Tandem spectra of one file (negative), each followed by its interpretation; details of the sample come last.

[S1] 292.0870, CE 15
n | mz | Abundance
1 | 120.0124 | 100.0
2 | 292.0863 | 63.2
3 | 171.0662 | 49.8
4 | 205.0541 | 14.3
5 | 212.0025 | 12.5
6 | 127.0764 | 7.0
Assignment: The ion is C11H18NO6S-. Class: Carboxylic acids and derivatives.
Peaks:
120.0124 = C3H6NO2S- (C8H12O4 lost)
127.0764 = C7H11O2- (C4H7NO4S lost)
171.0662 = C8H11O4- (C3H7NO2S lost)
205.0541 = C8H13O4S- (C3H5NO2 lost)
212.0025 = C8H6NO4S- (C3H12O2 lost)
292.0863 = precursor

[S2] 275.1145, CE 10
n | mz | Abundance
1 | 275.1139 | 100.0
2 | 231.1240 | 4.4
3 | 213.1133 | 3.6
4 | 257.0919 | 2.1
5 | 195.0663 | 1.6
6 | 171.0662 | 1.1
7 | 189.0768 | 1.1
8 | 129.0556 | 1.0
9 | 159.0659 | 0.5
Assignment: Likely formula C12H20O7 ([M-H]-, ion C12H19O7-).
Peaks:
129.0556 = C6H9O3- (C6H10O4 lost)
159.0659 = C7H11O4- (C5H8O3 lost)
171.0662 = C8H11O4- (C4H8O3 lost)
189.0768 = C8H13O5- (C4H6O2 lost)
195.0663 = C10H11O4- (C2H8O3 lost)
213.1133 = C11H17O4- (CH2O3 lost)
231.1240 = C11H19O5- (CO2 lost)
275.1139 = precursor

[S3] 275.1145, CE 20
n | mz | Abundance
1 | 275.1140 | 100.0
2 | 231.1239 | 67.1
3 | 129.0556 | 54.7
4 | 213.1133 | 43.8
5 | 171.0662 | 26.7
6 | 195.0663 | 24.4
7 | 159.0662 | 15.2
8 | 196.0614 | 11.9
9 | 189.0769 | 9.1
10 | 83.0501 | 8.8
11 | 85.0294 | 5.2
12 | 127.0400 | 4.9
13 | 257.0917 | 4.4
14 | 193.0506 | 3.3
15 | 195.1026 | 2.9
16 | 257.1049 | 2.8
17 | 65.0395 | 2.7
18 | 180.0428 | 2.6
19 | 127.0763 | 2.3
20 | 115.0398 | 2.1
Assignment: Likely formula C12H20O7 ([M-H]-, ion C12H19O7-).
Peaks:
83.0501 = C5H7O- (C7H12O6 lost)
85.0294 = C4H5O2- (C8H14O5 lost)
127.0400 = C6H7O3- (C6H12O4 lost)
129.0556 = C6H9O3- (C6H10O4 lost)
159.0662 = C7H11O4- (C5H8O3 lost)
171.0662 = C8H11O4- (C4H8O3 lost)
189.0769 = C8H13O5- (C4H6O2 lost)
193.0506 = C10H9O4- (C2H10O3 lost)
195.0663 = C10H11O4- (C2H8O3 lost)
195.1026 = C11H15O3- (CH4O4 lost)
213.1133 = C11H17O4- (CH2O3 lost)
231.1239 = C11H19O5- (CO2 lost)
257.1049 = C12H17O6- (H2O lost)
275.1140 = precursor

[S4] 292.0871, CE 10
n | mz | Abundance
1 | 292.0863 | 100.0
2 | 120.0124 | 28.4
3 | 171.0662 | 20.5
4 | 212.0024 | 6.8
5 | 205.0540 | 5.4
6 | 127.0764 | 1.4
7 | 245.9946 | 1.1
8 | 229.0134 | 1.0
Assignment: The ion is C11H18NO6S-. Class: Carboxylic acids and derivatives.
Peaks:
120.0124 = C3H6NO2S- (C8H12O4 lost)
127.0764 = C7H11O2- (C4H7NO4S lost)
171.0662 = C8H11O4- (C3H7NO2S lost)
205.0540 = C8H13O4S- (C3H5NO2 lost)
212.0024 = C8H6NO4S- (C3H12O2 lost)
292.0863 = precursor

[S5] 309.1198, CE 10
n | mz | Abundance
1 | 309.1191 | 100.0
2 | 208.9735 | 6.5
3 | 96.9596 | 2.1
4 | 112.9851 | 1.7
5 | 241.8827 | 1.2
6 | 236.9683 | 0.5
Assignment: Unassigned.

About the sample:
Study organism: Homo sapiens
Study: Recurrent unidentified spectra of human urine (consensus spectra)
